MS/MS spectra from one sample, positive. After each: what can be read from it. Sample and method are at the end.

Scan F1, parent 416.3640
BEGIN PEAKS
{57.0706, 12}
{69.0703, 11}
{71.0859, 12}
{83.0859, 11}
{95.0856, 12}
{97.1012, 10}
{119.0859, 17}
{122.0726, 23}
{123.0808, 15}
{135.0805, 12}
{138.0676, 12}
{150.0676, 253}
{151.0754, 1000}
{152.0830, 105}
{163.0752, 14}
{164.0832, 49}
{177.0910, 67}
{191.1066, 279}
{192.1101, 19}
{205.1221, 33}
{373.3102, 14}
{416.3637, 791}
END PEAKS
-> Unknown. Observed at 6.8 min.

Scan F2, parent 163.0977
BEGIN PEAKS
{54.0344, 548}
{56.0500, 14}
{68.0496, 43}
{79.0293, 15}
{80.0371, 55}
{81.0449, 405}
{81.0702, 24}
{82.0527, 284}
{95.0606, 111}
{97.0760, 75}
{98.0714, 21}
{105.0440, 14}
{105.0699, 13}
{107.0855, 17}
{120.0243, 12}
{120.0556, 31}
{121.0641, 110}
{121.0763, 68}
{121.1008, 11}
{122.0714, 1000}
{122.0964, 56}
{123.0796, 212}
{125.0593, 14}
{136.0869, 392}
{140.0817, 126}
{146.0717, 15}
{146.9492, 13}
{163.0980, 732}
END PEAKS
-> The ion is C8H11N4+. Observed at 6.8 min.
Assigned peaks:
- 163.0980 C8H11N4+ (precursor)
- 136.0869 C7H10N3+ (loss of HCN)
- 123.0796 C6H9N3+•
- 122.0714 C6H8N3+ (loss of C2H3N)
- 121.0763 C7H9N2+ (loss of CH2N2)
- 121.0641 C6H7N3+•
- 97.0760 C5H9N2+ (loss of C3H2N2)
- 95.0606 C5H7N2+ (loss of C3H4N2)
- 81.0449 C4H5N2+ (loss of C4H6N2)
- 68.0496 C4H6N+ (loss of C4H5N3)
- 54.0344 C3H4N+

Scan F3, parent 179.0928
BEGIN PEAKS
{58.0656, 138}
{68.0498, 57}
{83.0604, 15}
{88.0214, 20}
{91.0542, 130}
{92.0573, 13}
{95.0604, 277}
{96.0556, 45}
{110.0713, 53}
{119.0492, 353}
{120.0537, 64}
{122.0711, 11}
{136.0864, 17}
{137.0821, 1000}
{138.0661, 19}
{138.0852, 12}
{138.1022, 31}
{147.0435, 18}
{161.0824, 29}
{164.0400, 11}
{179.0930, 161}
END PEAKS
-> The ion is C8H11N4O+. Observed at 6.9 min.
Assigned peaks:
- 179.0930 C8H11N4O+ (precursor)
- 137.0821 C6H9N4+ (loss of C2H2O)
- 110.0713 C5H8N3+ (loss of C3H3NO)
- 96.0556 C4H6N3+ (loss of C4H5NO)
- 95.0604 C5H7N2+ (loss of C3H4N2O)
- 68.0498 C4H6N+
- 58.0656 C3H8N+

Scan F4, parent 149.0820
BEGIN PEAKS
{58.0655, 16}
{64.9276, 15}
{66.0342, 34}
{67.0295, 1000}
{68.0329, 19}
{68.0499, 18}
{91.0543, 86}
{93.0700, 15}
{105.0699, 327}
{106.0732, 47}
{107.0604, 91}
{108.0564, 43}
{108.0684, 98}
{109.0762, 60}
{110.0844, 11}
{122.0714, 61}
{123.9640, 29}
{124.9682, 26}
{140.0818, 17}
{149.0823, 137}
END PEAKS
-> The ion is C7H9N4+. Observed at 6.9 min.
Structure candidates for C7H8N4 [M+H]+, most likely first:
- (2,6-dimethylpyrimidin-4-yl)cyanamide, Cc1cc(NC#N)nc(C)n1, p=0.44
- (4,6-Dimethylpyrimidin-2-yl)cyanamide, Cc1cc(C)nc(NC#N)n1, p=0.12
- 5,7-dimethyl-[1,2,4]triazolo[1,5-a]pyrimidine, Cc1cc(C)n2ncnc2n1, p=0.09
- none of these, p=0.35
Assigned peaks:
- 149.0823 C7H9N4+ (precursor)
- 122.0714 C6H8N3+ (loss of HCN)
- 109.0762 C6H9N2+ (loss of CN2)
- 108.0564 C5H6N3+ (loss of C2H3N)
- 107.0604 C6H7N2+ (loss of CH2N2)
- 67.0295 C3H3N2+ (loss of C4H6N2)

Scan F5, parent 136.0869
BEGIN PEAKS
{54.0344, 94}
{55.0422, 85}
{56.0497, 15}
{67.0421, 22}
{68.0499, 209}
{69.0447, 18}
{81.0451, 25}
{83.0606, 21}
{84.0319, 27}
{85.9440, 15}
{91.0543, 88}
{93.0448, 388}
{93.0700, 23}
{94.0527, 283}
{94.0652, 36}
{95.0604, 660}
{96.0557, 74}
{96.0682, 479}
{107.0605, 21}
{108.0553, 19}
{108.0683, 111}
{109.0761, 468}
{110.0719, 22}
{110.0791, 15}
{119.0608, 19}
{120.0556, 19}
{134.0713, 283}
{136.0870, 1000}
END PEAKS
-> The ion is C7H10N3+. Observed at 7.0 min.
Assigned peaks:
- 136.0870 C7H10N3+ (precursor)
- 109.0761 C6H9N2+ (loss of HCN)
- 108.0683 C6H8N2+•
- 95.0604 C5H7N2+ (loss of C2H3N)
- 94.0652 C6H8N+ (loss of CH2N2)
- 94.0527 C5H6N2+•
- 93.0448 C5H5N2+ (loss of C2H5N)
- 68.0499 C4H6N+ (loss of C3H4N2)
- 54.0344 C3H4N+ (loss of C4H6N2)

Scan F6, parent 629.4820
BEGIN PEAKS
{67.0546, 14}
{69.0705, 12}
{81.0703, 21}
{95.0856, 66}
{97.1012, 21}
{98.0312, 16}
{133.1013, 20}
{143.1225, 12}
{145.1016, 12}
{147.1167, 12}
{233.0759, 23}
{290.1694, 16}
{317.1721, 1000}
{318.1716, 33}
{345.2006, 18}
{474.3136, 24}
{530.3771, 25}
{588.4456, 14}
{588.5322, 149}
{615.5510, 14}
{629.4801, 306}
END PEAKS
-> No confident match or formula. Observed at 7.1 min.

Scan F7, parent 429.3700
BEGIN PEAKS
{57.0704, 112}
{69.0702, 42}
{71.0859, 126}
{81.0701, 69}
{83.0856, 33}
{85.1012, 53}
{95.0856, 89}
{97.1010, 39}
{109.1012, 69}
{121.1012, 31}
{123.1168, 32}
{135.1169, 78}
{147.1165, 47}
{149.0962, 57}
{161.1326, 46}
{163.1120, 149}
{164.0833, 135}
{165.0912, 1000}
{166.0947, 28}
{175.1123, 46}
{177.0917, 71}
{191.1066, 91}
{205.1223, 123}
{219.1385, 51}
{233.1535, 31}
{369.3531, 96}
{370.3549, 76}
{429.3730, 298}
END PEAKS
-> The ion is C29H49O2+. Observed at 7.1 min.
Structure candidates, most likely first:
- Cc1c(C)c2c(c(C)c1O)C=CC(C)(CCCC(C)CCCC(C)CCCC(C)C)O2 as [M+H]+, p=0.12
- Tocopherylquinone, CC1=C(C)C(=O)C(CCC(C)(O)CCCC(C)CCCC(C)CCCC(C)C)=C(C)C1=O as [M+H-H2O]+, p=0.09
- Cc1c(C)c2c(c(C)c1O)CCC(C)(CCCC(C)CCCC(C)CCCC(C)(C)O)O2 as [M+H-H2O]+, p=0.04
- 13-hydroxy-alpha-tocopherol, Cc1c(C)c2c(c(C)c1O)CCC(C)(CCCC(C)CCCC(C)CCCC(C)CO)O2 as [M+H-H2O]+, p=0.03
- none of these, p=0.72
Assigned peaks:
- 429.3730 C29H49O2+ (precursor)
- 369.3531 C27H45+ (loss of C2H4O2)
- 219.1385 C14H19O2+
- 205.1223 C13H17O2+
- 191.1066 C12H15O2+
- 177.0917 C11H13O2+
- 175.1123 C12H15O+
- 165.0912 C10H13O2+
- 164.0833 C10H12O2+•
- 163.1120 C11H15O+
- 161.1326 C12H17+
- 149.0962 C10H13O+
- 147.1165 C11H15+
- 109.1012 C8H13+
- 95.0856 C7H11+
- 85.1012 C6H13+
- 81.0701 C6H9+
- 71.0859 C5H11+
- 69.0702 C5H9+
- 57.0704 C4H9+

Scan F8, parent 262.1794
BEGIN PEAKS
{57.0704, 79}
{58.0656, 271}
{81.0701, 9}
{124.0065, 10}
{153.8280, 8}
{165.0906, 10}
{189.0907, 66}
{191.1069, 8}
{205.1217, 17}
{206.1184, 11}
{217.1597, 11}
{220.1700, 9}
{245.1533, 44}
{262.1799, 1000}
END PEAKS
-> The ion is C16H24NO2+. Observed at 7.2 min.
Assigned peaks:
- 262.1799 C16H24NO2+ (precursor)
- 245.1533 C16H21O2+ (loss of NH3)
- 206.1184 C12H16NO2+ (loss of C4H8)
- 205.1217 C13H17O2+ (loss of C3H7N)
- 189.0907 C12H13O2+ (loss of C4H11N)
- 58.0656 C3H8N+
- 57.0704 C4H9+

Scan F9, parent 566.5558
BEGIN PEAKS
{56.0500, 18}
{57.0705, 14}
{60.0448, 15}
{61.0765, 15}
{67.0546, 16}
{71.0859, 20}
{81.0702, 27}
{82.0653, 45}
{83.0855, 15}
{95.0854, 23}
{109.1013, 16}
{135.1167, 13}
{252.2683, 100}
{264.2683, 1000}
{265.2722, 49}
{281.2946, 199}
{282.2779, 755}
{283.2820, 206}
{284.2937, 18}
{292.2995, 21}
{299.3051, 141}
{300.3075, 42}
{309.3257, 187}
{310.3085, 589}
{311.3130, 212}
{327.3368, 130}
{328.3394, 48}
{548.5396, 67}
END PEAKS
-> Unknown. Observed at 7.3 min.

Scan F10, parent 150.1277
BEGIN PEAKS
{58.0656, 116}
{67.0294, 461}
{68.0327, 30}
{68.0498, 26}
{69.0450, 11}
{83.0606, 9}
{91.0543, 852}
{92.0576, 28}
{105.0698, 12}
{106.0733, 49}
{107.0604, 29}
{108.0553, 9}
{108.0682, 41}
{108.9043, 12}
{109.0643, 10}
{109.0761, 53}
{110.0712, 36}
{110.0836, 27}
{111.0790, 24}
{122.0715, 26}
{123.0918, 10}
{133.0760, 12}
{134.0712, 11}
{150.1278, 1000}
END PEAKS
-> The ion is C10H16N+. Observed at 7.3 min.
Assigned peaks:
- 150.1278 C10H16N+ (precursor)
- 91.0543 C7H7+ (loss of C3H9N)
- 58.0656 C3H8N+ (loss of C7H8)

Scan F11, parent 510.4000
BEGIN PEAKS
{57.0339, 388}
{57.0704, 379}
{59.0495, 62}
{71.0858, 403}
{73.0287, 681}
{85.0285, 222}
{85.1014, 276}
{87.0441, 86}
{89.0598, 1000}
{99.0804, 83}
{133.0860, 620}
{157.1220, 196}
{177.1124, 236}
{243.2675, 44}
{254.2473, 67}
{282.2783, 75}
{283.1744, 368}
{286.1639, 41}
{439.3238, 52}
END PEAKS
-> C26H56NO8+; most likely C26H52O8 as [M+NH4]+. No structure assigned. Observed at 7.3 min.
Structure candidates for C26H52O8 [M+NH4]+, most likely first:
- CCCCCCCCCCCCCC(=O)OCCOCCOCCOCCOCCOCCO, p=0.30
- none of these, p=0.70
Assigned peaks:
- 283.1744 C12H27O7+
- 254.2473 C16H32NO+
- 243.2675 C16H35O+
- 177.1124 C8H17O4+
- 157.1220 C9H17O2+
- 99.0804 C6H11O+
- 89.0598 C4H9O2+
- 87.0441 C4H7O2+
- 85.1014 C6H13+
- 85.0285 C4H5O2+
- 73.0287 C3H5O2+
- 71.0858 C5H11+
- 59.0495 C3H7O+
- 57.0704 C4H9+
- 57.0339 C3H5O+

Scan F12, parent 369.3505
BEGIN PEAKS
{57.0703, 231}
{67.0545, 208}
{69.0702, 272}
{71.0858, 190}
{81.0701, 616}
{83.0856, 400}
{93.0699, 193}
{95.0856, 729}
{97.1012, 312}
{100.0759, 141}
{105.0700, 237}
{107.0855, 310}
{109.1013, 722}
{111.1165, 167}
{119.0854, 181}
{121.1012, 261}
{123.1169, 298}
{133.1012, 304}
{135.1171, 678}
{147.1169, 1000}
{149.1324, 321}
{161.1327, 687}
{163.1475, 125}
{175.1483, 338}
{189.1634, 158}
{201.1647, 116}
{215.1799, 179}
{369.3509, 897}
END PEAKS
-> The ion is C27H45+. Observed at 7.4 min.
Assigned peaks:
- 369.3509 C27H45+ (precursor)
- 215.1799 C16H23+
- 201.1647 C15H21+
- 189.1634 C14H21+
- 175.1483 C13H19+
- 163.1475 C12H19+
- 161.1327 C12H17+
- 149.1324 C11H17+
- 147.1169 C11H15+
- 123.1169 C9H15+
- 119.0854 C9H11+
- 111.1165 C8H15+
- 109.1013 C8H13+
- 107.0855 C8H11+
- 105.0700 C8H9+
- 97.1012 C7H13+
- 95.0856 C7H11+
- 93.0699 C7H9+
- 83.0856 C6H11+
- 81.0701 C6H9+
- 71.0858 C5H11+
- 69.0702 C5H9+
- 67.0545 C5H7+
- 57.0703 C4H9+

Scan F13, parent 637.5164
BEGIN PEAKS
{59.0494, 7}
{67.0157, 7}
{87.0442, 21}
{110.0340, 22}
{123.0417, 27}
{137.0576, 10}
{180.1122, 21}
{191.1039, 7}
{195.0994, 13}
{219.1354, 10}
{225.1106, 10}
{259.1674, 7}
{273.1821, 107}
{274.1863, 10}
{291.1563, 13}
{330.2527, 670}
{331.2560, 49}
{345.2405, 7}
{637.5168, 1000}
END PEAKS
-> Unassigned. Observed at 7.4 min.

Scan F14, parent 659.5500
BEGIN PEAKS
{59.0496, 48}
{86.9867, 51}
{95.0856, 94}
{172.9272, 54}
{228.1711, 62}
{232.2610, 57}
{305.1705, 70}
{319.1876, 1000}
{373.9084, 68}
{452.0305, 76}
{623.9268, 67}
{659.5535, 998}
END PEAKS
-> Not annotated. Observed at 7.5 min.

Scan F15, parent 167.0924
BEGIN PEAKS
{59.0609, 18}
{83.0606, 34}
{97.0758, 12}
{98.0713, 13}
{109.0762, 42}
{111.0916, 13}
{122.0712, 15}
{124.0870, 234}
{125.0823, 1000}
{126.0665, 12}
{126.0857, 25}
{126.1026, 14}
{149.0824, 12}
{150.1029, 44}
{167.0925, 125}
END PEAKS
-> C7H11N4O+; most likely C7H10N4O as [M+H]+. No structure assigned. Observed at 7.6 min.
Structure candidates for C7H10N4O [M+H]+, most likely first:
- CC(=O)Nc1nc(C)nc(C)n1 (in silico), p=0.06
- CC(=O)Nc1nnc(C)c(C)n1 (in silico), p=0.05
- N-[6-(methylamino)pyrimidin-4-yl]acetamide, CNc1cc(NC(C)=O)ncn1, p=0.04
- none of these, p=0.85
Assigned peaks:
- 167.0925 C7H11N4O+ (precursor)
- 125.0823 C5H9N4+ (loss of C2H2O)
- 124.0870 C6H10N3+ (loss of HNCO)
- 109.0762 C6H9N2+ (loss of CH2N2O)

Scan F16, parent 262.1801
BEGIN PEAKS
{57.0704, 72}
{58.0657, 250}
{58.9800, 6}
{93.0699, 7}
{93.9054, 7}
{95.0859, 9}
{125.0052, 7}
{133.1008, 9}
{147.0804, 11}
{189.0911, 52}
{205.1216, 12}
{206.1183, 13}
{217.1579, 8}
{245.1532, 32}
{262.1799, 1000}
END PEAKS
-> The ion is C16H24NO2+. Observed at 7.6 min.
Assigned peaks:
- 262.1799 C16H24NO2+ (precursor)
- 245.1532 C16H21O2+ (loss of NH3)
- 206.1183 C12H16NO2+ (loss of C4H8)
- 205.1216 C13H17O2+ (loss of C3H7N)
- 189.0911 C12H13O2+ (loss of C4H11N)
- 147.0804 C10H11O+
- 58.0657 C3H8N+
- 57.0704 C4H9+

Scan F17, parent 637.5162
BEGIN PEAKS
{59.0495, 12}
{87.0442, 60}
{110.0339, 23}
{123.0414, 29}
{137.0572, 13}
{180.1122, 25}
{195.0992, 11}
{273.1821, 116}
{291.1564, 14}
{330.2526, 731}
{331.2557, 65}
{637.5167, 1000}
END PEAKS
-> No annotation. Observed at 7.6 min.

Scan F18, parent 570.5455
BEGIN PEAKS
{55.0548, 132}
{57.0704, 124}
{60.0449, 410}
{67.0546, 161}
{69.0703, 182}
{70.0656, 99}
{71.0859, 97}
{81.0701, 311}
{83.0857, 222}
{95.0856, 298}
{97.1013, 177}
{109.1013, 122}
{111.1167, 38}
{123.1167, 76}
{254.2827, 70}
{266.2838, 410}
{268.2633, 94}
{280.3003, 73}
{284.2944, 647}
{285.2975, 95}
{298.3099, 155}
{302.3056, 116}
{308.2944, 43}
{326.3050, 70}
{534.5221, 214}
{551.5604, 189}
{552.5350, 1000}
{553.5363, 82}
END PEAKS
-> C35H72NO4+; most likely C35H71NO4 as [M+H]+. No structure assigned. Observed at 7.6 min.
Assigned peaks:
- 552.5350 C35H70NO3+ (loss of H2O)
- 534.5221 C35H68NO2+ (loss of 2 H2O)
- 326.3050 C20H40NO2+
- 308.2944 C20H38NO+
- 302.3056 C18H40NO2+
- 298.3099 C19H40NO+
- 284.2944 C18H38NO+
- 280.3003 C19H38N+
- 268.2633 C17H34NO+
- 266.2838 C18H36N+
- 254.2827 C17H36N+
- 123.1167 C9H15+
- 109.1013 C8H13+
- 97.1013 C7H13+
- 95.0856 C7H11+
- 83.0857 C6H11+
- 81.0701 C6H9+
- 71.0859 C5H11+
- 70.0656 C4H8N+
- 69.0703 C5H9+
- 67.0546 C5H7+
- 60.0449 C2H6NO+
- 57.0704 C4H9+
- 55.0548 C4H7+

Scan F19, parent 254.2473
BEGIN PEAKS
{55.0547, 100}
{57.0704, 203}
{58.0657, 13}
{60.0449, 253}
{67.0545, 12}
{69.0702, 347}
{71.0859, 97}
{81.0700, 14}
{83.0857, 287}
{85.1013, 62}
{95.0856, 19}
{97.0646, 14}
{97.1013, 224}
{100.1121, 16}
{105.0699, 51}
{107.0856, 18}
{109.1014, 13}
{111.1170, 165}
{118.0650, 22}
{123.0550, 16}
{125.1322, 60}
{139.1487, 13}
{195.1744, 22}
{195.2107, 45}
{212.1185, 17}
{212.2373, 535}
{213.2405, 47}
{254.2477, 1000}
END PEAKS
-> C16H32NO+; most likely C16H31NO as [M+H]+. No structure assigned. Observed at 7.7 min.
Assigned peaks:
- 254.2477 C16H32NO+ (precursor)
- 212.2373 C14H30N+ (loss of C2H2O)
- 195.2107 C14H27+ (loss of C2H5NO)
- 195.1744 C13H23O+ (loss of C3H9N)
- 125.1322 C9H17+
- 111.1170 C8H15+
- 105.0699 C8H9+
- 97.1013 C7H13+
- 85.1013 C6H13+
- 83.0857 C6H11+
- 71.0859 C5H11+
- 69.0702 C5H9+
- 60.0449 C2H6NO+
- 57.0704 C4H9+
- 55.0547 C4H7+

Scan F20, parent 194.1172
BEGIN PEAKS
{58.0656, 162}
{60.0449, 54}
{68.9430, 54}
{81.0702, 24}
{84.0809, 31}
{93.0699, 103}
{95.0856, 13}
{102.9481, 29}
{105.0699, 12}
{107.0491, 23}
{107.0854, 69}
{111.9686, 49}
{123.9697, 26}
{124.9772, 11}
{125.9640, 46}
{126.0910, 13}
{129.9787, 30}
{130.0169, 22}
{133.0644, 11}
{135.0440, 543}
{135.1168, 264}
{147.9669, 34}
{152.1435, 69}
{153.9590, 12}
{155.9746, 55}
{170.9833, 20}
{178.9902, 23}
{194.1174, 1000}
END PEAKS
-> The ion is C11H16NO2+. Observed at 7.7 min.
Structure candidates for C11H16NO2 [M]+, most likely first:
- (4-carboxyphenyl)methyl-trimethylazanium, C[N+](C)(C)Cc1ccc(C(=O)O)cc1, p=0.30
- none of these, p=0.70
Assigned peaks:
- 194.1174 C11H16NO2+ (precursor)
- 135.0440 C8H7O2+ (loss of C3H9N)
- 107.0854 C8H11+ (loss of C3H5NO2)
- 107.0491 C7H7O+ (loss of C4H9NO)
- 93.0699 C7H9+
- 84.0809 C5H10N+
- 81.0702 C6H9+
- 60.0449 C2H6NO+
- 58.0656 C3H8N+

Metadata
Source: Homo sapiens
Mass spectrometer: Q Exactive
Study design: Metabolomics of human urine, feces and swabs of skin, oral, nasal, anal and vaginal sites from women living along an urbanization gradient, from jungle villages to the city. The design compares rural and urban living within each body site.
Run details: extract: ethanol-water (9:1); material: feces; method: C18 positive ESI, Q Exactive; clinical group: healthy
Project: Amerindians UrbanizationGradient
